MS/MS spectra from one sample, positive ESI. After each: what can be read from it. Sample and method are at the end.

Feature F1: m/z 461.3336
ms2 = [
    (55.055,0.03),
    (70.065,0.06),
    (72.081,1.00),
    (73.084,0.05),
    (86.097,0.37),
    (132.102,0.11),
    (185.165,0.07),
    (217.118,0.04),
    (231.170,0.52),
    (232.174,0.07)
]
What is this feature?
The ion is C22H45N4O6+. (p = 0.98). Eluted at 0.9 min.
Fragment ions: 70.065: C4H8N+; 72.081: C4H10N+; 86.097: C5H12N+; 132.102: C6H14NO2+; 185.165: C10H21N2O+; 217.118: C9H17N2O4+; 231.170: C11H23N2O3+

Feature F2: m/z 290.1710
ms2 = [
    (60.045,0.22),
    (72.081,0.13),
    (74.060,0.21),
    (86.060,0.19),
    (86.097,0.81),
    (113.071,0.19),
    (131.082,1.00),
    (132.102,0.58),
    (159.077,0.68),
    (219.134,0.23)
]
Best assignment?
Likely formula C12H23N3O5 ([M+H]+, ion C12H24N3O5+). (p = 0.97). Eluted at 1.0 min.
Fragment ions: 60.045: C2H6NO+; 72.081: C4H10N+; 74.060: C3H8NO+; 86.060: C4H8NO+; 86.097: C5H12N+; 113.071: C5H9N2O+ loss of C7H15NO4; 131.082: C5H11N2O2+ loss of C7H13NO3; 132.102: C6H14NO2+ loss of C6H10N2O3; 159.077: C6H11N2O3+ loss of C6H13NO2; 219.134: C9H19N2O4+ loss of C3H5NO
Chance of each structure for C12H23N3O5 [M+H]+: Thr-Gly-Leu, CC(C)CC(NC(=O)CNC(=O)C(N)C(C)O)C(=O)O: 0.29; Thr-Gly-Ile, CCC(C)C(NC(=O)CNC(=O)C(N)C(C)O)C(=O)O: 0.13; other: 0.58

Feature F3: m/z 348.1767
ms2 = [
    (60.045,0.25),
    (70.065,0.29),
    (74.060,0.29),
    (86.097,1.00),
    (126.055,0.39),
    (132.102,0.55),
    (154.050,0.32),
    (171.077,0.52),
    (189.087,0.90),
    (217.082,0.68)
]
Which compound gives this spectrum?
Likely formula C14H25N3O7 ([M+H]+, ion C14H26N3O7+). (p = 1.00). Eluted at 1.0 min.
Fragment ions: 60.045: C2H6NO+; 70.065: C4H8N+; 74.060: C3H8NO+; 86.097: C5H12N+; 126.055: C6H8NO2+; 132.102: C6H14NO2+; 154.050: C7H8NO3+ loss of C7H18N2O4; 171.077: C7H11N2O3+ loss of C7H15NO4; 189.087: C7H13N2O4+ loss of C7H13NO3; 217.082: C8H13N2O5+ loss of C6H13NO2

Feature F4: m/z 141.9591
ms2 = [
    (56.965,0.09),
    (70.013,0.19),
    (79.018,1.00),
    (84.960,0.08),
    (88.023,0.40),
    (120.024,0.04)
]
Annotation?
Unassigned. Eluted at 1.0 min.

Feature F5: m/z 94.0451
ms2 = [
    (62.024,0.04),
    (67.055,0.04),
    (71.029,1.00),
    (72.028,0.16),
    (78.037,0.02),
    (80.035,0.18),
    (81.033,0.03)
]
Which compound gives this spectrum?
Not annotated. Eluted at 1.0 min.

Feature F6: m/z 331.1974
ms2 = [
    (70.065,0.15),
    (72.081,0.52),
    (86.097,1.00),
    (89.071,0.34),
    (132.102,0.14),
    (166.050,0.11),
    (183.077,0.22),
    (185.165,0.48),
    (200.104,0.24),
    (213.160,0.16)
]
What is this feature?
Likely formula C14H26N4O5 ([M+H]+, ion C14H27N4O5+). (p = 0.98). Eluted at 1.0 min.
Fragment ions: 70.065: C4H8N+; 72.081: C4H10N+; 86.097: C5H12N+; 89.071: C3H9N2O+; 132.102: C6H14NO2+ loss of C8H13N3O3; 166.050: C8H8NO3+ loss of C6H19N3O2; 183.077: C8H11N2O3+ loss of C6H16N2O2; 185.165: C10H21N2O+ loss of C4H6N2O4; 200.104: C8H14N3O3+ loss of C6H13NO2; 213.160: C11H21N2O2+ loss of C3H6N2O3
Chance of each structure for C14H26N4O5 [M+H]+: Ala-Gln-Ile, CCC(C)C(NC(=O)C(CCC(N)=O)NC(=O)C(C)N)C(=O)O: 0.07; Ala-Gln-Leu, CC(C)CC(NC(=O)C(CCC(N)=O)NC(=O)C(C)N)C(=O)O: 0.05; other: 0.88

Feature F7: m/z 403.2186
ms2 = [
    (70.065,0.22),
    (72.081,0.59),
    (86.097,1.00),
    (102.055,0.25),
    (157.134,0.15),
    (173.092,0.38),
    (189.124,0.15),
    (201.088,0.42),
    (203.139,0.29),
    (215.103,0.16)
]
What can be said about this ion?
Likely formula C17H30N4O7 ([M+H]+, ion C17H31N4O7+). (p = 0.96). Eluted at 1.0 min.
Fragment ions: 70.065: C4H8N+; 72.081: C4H10N+; 86.097: C5H12N+; 102.055: C4H8NO2+; 157.134: C8H17N2O+; 173.092: C7H13N2O3+; 189.124: C8H17N2O3+; 201.088: C8H13N2O4+; 203.139: C9H19N2O3+; 215.103: C9H15N2O4+ loss of C8H16N2O3

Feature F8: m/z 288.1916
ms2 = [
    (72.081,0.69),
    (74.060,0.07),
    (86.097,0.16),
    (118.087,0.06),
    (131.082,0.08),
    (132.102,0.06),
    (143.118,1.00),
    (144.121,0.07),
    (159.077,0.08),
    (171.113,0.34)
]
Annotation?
Likely formula C13H25N3O4 ([M+H]+, ion C13H26N3O4+). (p = 1.00). Eluted at 1.1 min.
Fragment ions: 72.081: C4H10N+; 74.060: C3H8NO+; 86.097: C5H12N+; 118.087: C5H12NO2+ loss of C8H14N2O2; 131.082: C5H11N2O2+ loss of C8H15NO2; 132.102: C6H14NO2+ loss of C7H12N2O2; 143.118: C7H15N2O+ loss of C6H11NO3; 159.077: C6H11N2O3+ loss of C7H15NO; 171.113: C8H15N2O2+ loss of C5H11NO2
Chance of each structure for C13H25N3O4 [M+H]+: Ala-Val-Val, CC(N)C(=O)NC(C(=O)NC(C(=O)O)C(C)C)C(C)C: 0.35; Val-Ala-Val, CC(NC(=O)C(N)C(C)C)C(=O)NC(C(=O)O)C(C)C: 0.04; other: 0.61

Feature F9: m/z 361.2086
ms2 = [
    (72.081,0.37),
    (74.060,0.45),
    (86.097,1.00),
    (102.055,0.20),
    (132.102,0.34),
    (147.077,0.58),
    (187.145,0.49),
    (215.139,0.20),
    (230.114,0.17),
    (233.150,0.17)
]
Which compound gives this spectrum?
Likely formula C15H28N4O6 ([M+H]+, ion C15H29N4O6+). (p = 0.99). Eluted at 1.1 min.
Fragment ions: 72.081: C4H10N+; 74.060: C3H8NO+; 86.097: C5H12N+; 102.055: C4H8NO2+; 132.102: C6H14NO2+; 147.077: C5H11N2O3+; 187.145: C9H19N2O2+ loss of C6H10N2O4; 215.139: C10H19N2O3+ loss of C5H10N2O3; 230.114: C9H16N3O4+ loss of C6H13NO2; 233.150: C10H21N2O4+ loss of C5H8N2O2

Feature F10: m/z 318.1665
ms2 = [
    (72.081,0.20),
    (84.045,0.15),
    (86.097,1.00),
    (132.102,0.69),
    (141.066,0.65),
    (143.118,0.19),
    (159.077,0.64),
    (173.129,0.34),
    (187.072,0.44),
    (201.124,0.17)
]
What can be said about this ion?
Likely formula C13H23N3O6 ([M+H]+, ion C13H24N3O6+). (p = 0.98). Eluted at 1.1 min.
Fragment ions: 72.081: C4H10N+; 84.045: C4H6NO+; 86.097: C5H12N+; 132.102: C6H14NO2+ loss of C7H10N2O4; 141.066: C6H9N2O2+ loss of C7H15NO4; 143.118: C7H15N2O+ loss of C6H9NO5; 159.077: C6H11N2O3+ loss of C7H13NO3; 173.129: C8H17N2O2+ loss of C5H7NO4; 187.072: C7H11N2O4+ loss of C6H13NO2; 201.124: C9H17N2O3+ loss of C4H7NO3

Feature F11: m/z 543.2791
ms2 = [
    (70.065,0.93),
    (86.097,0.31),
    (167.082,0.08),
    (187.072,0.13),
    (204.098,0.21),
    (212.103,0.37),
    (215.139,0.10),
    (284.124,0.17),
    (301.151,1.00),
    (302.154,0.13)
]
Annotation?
Likely formula C23H38N6O9 ([M+H]+, ion C23H39N6O9+). (p = 0.91). Eluted at 1.1 min.
Fragment ions: 70.065: C4H8N+; 86.097: C5H12N+; 167.082: C8H11N2O2+; 187.072: C7H11N2O4+; 204.098: C7H14N3O4+; 212.103: C9H14N3O3+; 215.139: C10H19N2O3+; 284.124: C12H18N3O5+

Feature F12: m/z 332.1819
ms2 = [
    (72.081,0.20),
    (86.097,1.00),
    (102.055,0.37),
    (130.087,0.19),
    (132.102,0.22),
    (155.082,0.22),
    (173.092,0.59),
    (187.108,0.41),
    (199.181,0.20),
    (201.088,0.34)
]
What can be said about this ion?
Likely formula C14H25N3O6 ([M+H]+, ion C14H26N3O6+). (p = 0.95). Eluted at 1.2 min.
Fragment ions: 72.081: C4H10N+; 86.097: C5H12N+; 102.055: C4H8NO2+; 130.087: C6H12NO2+; 132.102: C6H14NO2+; 155.082: C7H11N2O2+ loss of C7H15NO4; 173.092: C7H13N2O3+ loss of C7H13NO3; 187.108: C8H15N2O3+ loss of C6H11NO3; 199.181: C11H23N2O+ loss of C3H3NO5; 201.088: C8H13N2O4+ loss of C6H13NO2
Chance of each structure for C14H25N3O6 [M+H]+: Asp-Val-Val, CC(C)C(NC(=O)C(NC(=O)C(N)CC(=O)O)C(C)C)C(=O)O: 0.14; other: 0.86

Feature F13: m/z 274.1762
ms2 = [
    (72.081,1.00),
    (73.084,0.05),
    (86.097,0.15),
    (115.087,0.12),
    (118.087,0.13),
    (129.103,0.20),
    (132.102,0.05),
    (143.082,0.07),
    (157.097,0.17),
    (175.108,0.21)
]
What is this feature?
Likely formula C12H23N3O4 ([M+H]+, ion C12H24N3O4+). (p = 1.00). Eluted at 1.2 min.
Fragment ions: 72.081: C4H10N+; 86.097: C5H12N+ loss of C7H12N2O4; 115.087: C5H11N2O+ loss of C7H13NO3; 118.087: C5H12NO2+ loss of C7H12N2O2; 129.103: C6H13N2O+ loss of C6H11NO3; 132.102: C6H14NO2+ loss of C6H10N2O2; 143.082: C6H11N2O2+ loss of C6H13NO2; 157.097: C7H13N2O2+ loss of C5H11NO2; 175.108: C7H15N2O3+ loss of C5H9NO
Chance of each structure for C12H23N3O4 [M+H]+: Val-Gly-Val, CC(C)C(N)C(=O)NCC(=O)NC(C(=O)O)C(C)C: 0.39; Gly-Val-Val, CC(C)C(NC(=O)C(NC(=O)CN)C(C)C)C(=O)O: 0.04; other: 0.57

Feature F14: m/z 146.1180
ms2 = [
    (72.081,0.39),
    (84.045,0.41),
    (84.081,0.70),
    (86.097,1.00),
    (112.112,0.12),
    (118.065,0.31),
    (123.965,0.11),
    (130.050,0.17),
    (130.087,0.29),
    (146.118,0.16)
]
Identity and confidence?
The ion is C7H16NO2+. (p = 1.00). Eluted at 1.2 min.
Fragment ions: 72.081: C4H10N+ loss of C3H6O2; 84.045: C4H6NO+ loss of C3H10O; 84.081: C5H10N+ loss of C2H6O2; 86.097: C5H12N+ loss of C2H4O2; 130.087: C6H12NO2+ loss of CH4; 146.118: C7H16NO2+ precursor

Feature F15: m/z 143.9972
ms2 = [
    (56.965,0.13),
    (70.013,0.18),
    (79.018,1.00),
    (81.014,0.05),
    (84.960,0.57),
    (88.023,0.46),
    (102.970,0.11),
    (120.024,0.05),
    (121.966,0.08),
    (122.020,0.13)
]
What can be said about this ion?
No confident match or formula. Eluted at 1.2 min.

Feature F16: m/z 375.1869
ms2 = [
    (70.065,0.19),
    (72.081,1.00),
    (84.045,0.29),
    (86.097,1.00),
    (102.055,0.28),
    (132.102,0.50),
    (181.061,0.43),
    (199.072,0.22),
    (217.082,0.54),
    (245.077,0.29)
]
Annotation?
Likely formula C15H26N4O7 ([M+H]+, ion C15H27N4O7+). Class: Polypeptides. (p = 0.90). Eluted at 1.2 min.
Fragment ions: 70.065: C4H8N+; 72.081: C4H10N+; 84.045: C4H6NO+; 86.097: C5H12N+; 102.055: C4H8NO2+; 132.102: C6H14NO2+; 181.061: C8H9N2O3+ loss of C7H18N2O4; 199.072: C8H11N2O4+ loss of C7H16N2O3; 217.082: C8H13N2O5+ loss of C7H14N2O2; 245.077: C9H13N2O6+ loss of C6H14N2O

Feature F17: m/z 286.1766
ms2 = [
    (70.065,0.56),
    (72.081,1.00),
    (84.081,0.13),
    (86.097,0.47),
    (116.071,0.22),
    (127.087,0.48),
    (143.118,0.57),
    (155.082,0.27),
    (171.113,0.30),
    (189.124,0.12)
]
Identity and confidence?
Likely formula C13H23N3O4 ([M+H]+, ion C13H24N3O4+). (p = 0.99). Eluted at 1.2 min.
Fragment ions: 70.065: C4H8N+; 72.081: C4H10N+; 84.081: C5H10N+; 86.097: C5H12N+; 116.071: C5H10NO2+ loss of C8H14N2O2; 127.087: C6H11N2O+ loss of C7H13NO3; 143.118: C7H15N2O+ loss of C6H9NO3; 155.082: C7H11N2O2+ loss of C6H13NO2; 171.113: C8H15N2O2+ loss of C5H9NO2; 189.124: C8H17N2O3+ loss of C5H7NO

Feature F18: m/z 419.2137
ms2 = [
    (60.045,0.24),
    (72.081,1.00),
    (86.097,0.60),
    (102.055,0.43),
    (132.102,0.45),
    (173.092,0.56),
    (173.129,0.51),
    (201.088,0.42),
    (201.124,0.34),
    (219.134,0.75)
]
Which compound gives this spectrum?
Likely formula C17H30N4O8 ([M+H]+, ion C17H31N4O8+). (p = 0.97). Eluted at 1.2 min.
Fragment ions: 60.045: C2H6NO+; 72.081: C4H10N+; 86.097: C5H12N+; 102.055: C4H8NO2+; 132.102: C6H14NO2+; 173.092: C7H13N2O3+; 173.129: C8H17N2O2+; 201.088: C8H13N2O4+; 201.124: C9H17N2O3+; 219.134: C9H19N2O4+

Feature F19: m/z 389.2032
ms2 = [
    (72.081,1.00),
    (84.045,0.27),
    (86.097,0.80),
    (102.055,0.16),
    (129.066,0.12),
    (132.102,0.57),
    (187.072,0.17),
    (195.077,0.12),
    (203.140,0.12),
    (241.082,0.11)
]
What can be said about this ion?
Likely formula C16H28N4O7 ([M+H]+, ion C16H29N4O7+). (p = 0.99). Eluted at 1.3 min.
Fragment ions: 72.081: C4H10N+; 84.045: C4H6NO+; 86.097: C5H12N+; 102.055: C4H8NO2+; 129.066: C5H9N2O2+; 132.102: C6H14NO2+; 187.072: C7H11N2O4+; 195.077: C9H11N2O3+ loss of C7H18N2O4; 203.140: C9H19N2O3+ loss of C7H10N2O4; 241.082: C10H13N2O5+ loss of C6H16N2O2

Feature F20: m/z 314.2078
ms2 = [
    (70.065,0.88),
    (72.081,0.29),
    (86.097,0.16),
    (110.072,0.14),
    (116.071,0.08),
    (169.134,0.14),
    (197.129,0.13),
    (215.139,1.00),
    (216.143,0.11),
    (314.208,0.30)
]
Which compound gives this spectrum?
Likely formula C15H27N3O4 ([M+H]+, ion C15H28N3O4+). (p = 0.95). Eluted at 1.3 min.
Fragment ions: 70.065: C4H8N+; 72.081: C4H10N+; 86.097: C5H12N+; 110.072: C5H8N3+; 116.071: C5H10NO2+ loss of C10H18N2O2; 169.134: C9H17N2O+ loss of C6H11NO3; 197.129: C10H17N2O2+ loss of C5H11NO2; 215.139: C10H19N2O3+ loss of C5H9NO; 314.208: C15H28N3O4+ precursor

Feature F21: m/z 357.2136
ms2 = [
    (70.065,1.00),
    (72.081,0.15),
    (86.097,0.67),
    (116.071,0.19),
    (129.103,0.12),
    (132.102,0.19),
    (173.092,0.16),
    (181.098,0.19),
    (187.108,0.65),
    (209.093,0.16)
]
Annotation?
Likely formula C16H28N4O5 ([M+H]+, ion C16H29N4O5+). (p = 0.99). Eluted at 1.4 min.
Fragment ions: 70.065: C4H8N+; 72.081: C4H10N+; 86.097: C5H12N+; 116.071: C5H10NO2+; 129.103: C6H13N2O+; 132.102: C6H14NO2+; 173.092: C7H13N2O3+ loss of C9H16N2O2; 181.098: C9H13N2O2+ loss of C7H16N2O3; 187.108: C8H15N2O3+ loss of C8H14N2O2; 209.093: C10H13N2O3+ loss of C6H16N2O2

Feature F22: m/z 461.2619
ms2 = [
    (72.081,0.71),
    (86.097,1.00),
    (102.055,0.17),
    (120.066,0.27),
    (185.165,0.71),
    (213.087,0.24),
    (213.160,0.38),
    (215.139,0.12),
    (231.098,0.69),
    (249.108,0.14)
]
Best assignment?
Likely formula C20H36N4O8 ([M+H]+, ion C20H37N4O8+). (p = 0.97). Eluted at 1.4 min.
Fragment ions: 72.081: C4H10N+; 86.097: C5H12N+; 102.055: C4H8NO2+; 120.066: C4H10NO3+; 185.165: C10H21N2O+; 213.087: C9H13N2O4+; 213.160: C11H21N2O2+; 215.139: C10H19N2O3+; 231.098: C9H15N2O5+; 249.108: C9H17N2O6+

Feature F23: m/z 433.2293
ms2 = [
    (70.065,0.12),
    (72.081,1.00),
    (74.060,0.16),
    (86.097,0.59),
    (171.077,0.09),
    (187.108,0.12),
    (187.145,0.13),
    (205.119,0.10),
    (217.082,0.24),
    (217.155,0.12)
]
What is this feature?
Likely formula C18H32N4O8 ([M+H]+, ion C18H33N4O8+). (p = 0.91). Eluted at 1.5 min.
Fragment ions: 70.065: C4H8N+; 72.081: C4H10N+; 74.060: C3H8NO+; 86.097: C5H12N+; 171.077: C7H11N2O3+; 187.108: C8H15N2O3+; 187.145: C9H19N2O2+; 205.119: C8H17N2O4+; 217.082: C8H13N2O5+; 217.155: C10H21N2O3+

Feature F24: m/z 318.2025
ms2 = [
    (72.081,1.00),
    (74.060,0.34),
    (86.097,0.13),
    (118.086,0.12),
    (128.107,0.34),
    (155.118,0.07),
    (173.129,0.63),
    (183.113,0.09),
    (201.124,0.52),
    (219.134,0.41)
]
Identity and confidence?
Likely formula C14H27N3O5 ([M+H]+, ion C14H28N3O5+). (p = 1.00). Eluted at 1.5 min.
Fragment ions: 72.081: C4H10N+; 74.060: C3H8NO+; 86.097: C5H12N+; 118.086: C5H12NO2+; 128.107: C7H14NO+ loss of C7H14N2O4; 155.118: C8H15N2O+ loss of C6H13NO4; 173.129: C8H17N2O2+ loss of C6H11NO3; 183.113: C9H15N2O2+ loss of C5H13NO3; 201.124: C9H17N2O3+ loss of C5H11NO2; 219.134: C9H19N2O4+ loss of C5H9NO
Chance of each structure for C14H27N3O5 [M+H]+: Val-Thr-Val, CC(C)C(N)C(=O)NC(C(=O)NC(C(=O)O)C(C)C)C(C)O: 0.49; other: 0.51

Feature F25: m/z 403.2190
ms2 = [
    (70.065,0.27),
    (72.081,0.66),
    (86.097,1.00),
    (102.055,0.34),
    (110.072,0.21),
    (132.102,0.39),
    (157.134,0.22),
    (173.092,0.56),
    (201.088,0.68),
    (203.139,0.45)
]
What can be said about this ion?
Likely formula C17H30N4O7 ([M+H]+, ion C17H31N4O7+). (p = 0.97). Eluted at 1.5 min.
Fragment ions: 70.065: C4H8N+; 72.081: C4H10N+; 86.097: C5H12N+; 102.055: C4H8NO2+; 110.072: C5H8N3+; 132.102: C6H14NO2+; 157.134: C8H17N2O+; 173.092: C7H13N2O3+; 201.088: C8H13N2O4+; 203.139: C9H19N2O3+

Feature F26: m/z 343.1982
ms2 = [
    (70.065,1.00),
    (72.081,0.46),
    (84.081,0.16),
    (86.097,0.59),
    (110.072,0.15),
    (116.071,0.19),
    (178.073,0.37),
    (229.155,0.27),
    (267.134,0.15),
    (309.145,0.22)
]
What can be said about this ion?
Likely formula C15H26N4O5 ([M+H]+, ion C15H27N4O5+). (p = 0.76). Eluted at 1.5 min.
Fragment ions: 70.065: C4H8N+; 72.081: C4H10N+; 84.081: C5H10N+; 86.097: C5H12N+; 110.072: C5H8N3+; 116.071: C5H10NO2+; 229.155: C11H21N2O3+ loss of C4H6N2O2; 267.134: C13H19N2O4+ loss of C2H8N2O

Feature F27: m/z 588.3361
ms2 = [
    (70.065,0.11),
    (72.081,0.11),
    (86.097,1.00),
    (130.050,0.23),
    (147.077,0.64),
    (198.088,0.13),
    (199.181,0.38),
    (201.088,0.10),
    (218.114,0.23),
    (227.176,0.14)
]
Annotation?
Likely formula C25H45N7O9 ([M+H]+, ion C25H46N7O9+). (p = 0.92). Eluted at 1.6 min.
Fragment ions: 70.065: C4H8N+; 72.081: C4H10N+; 86.097: C5H12N+; 130.050: C5H8NO3+; 147.077: C5H11N2O3+; 198.088: C8H12N3O3+; 199.181: C11H23N2O+; 201.088: C8H13N2O4+; 218.114: C8H16N3O4+; 227.176: C12H23N2O2+

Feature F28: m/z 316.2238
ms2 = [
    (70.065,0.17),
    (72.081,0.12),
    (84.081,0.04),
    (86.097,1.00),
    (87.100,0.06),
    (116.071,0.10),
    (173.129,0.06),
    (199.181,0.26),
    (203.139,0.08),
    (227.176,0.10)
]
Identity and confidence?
Likely formula C15H29N3O4 ([M+H]+, ion C15H30N3O4+). (p = 0.98). Eluted at 1.6 min.
Fragment ions: 70.065: C4H8N+; 72.081: C4H10N+; 86.097: C5H12N+; 116.071: C5H10NO2+; 173.129: C8H17N2O2+ loss of C7H13NO2; 199.181: C11H23N2O+ loss of C4H7NO3; 203.139: C9H19N2O3+ loss of C6H11NO; 227.176: C12H23N2O2+ loss of C3H7NO2

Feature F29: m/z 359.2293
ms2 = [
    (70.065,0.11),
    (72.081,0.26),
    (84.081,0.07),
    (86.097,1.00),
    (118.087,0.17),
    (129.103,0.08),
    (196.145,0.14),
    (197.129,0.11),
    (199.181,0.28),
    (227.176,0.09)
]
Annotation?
Likely formula C16H30N4O5 ([M+H]+, ion C16H31N4O5+). (p = 0.98). Eluted at 1.6 min.
Fragment ions: 70.065: C4H8N+; 72.081: C4H10N+; 84.081: C5H10N+; 86.097: C5H12N+; 118.087: C5H12NO2+; 129.103: C6H13N2O+; 196.145: C10H18N3O+ loss of C6H13NO4; 197.129: C10H17N2O2+ loss of C6H14N2O3; 199.181: C11H23N2O+ loss of C5H8N2O4; 227.176: C12H23N2O2+ loss of C4H8N2O3
Chance of each structure for C16H30N4O5 [M+H]+: Gln-Leu-Val, CC(C)CC(NC(=O)C(N)CCC(N)=O)C(=O)NC(C(=O)O)C(C)C: 0.12; Gln-Ile-Val, CCC(C)C(NC(=O)C(N)CCC(N)=O)C(=O)NC(C(=O)O)C(C)C: 0.08; other: 0.80

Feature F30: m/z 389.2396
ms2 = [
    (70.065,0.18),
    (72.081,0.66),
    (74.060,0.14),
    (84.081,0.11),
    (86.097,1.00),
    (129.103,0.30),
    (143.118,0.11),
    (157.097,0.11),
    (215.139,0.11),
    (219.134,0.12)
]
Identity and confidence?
Likely formula C17H32N4O6 ([M+H]+, ion C17H33N4O6+). (p = 0.94). Eluted at 1.7 min.
Fragment ions: 70.065: C4H8N+; 72.081: C4H10N+; 74.060: C3H8NO+; 84.081: C5H10N+; 86.097: C5H12N+; 129.103: C6H13N2O+; 143.118: C7H15N2O+; 157.097: C7H13N2O2+; 215.139: C10H19N2O3+ loss of C7H14N2O3; 219.134: C9H19N2O4+ loss of C8H14N2O2

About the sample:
Organism: Mus musculus
MS platform: Q-Exactive
Preparation in this study: Fecal pellets extracted in 50:50 methanol-water, dried, resuspended; Vanquish UPLC with C18 Kinetex column, Q Exactive, water/acetonitrile with 0.1% formic acid.
Material: feces
Study: assorted dataset
Tags: hypoxia atherosclerosis sleep apnea
Repository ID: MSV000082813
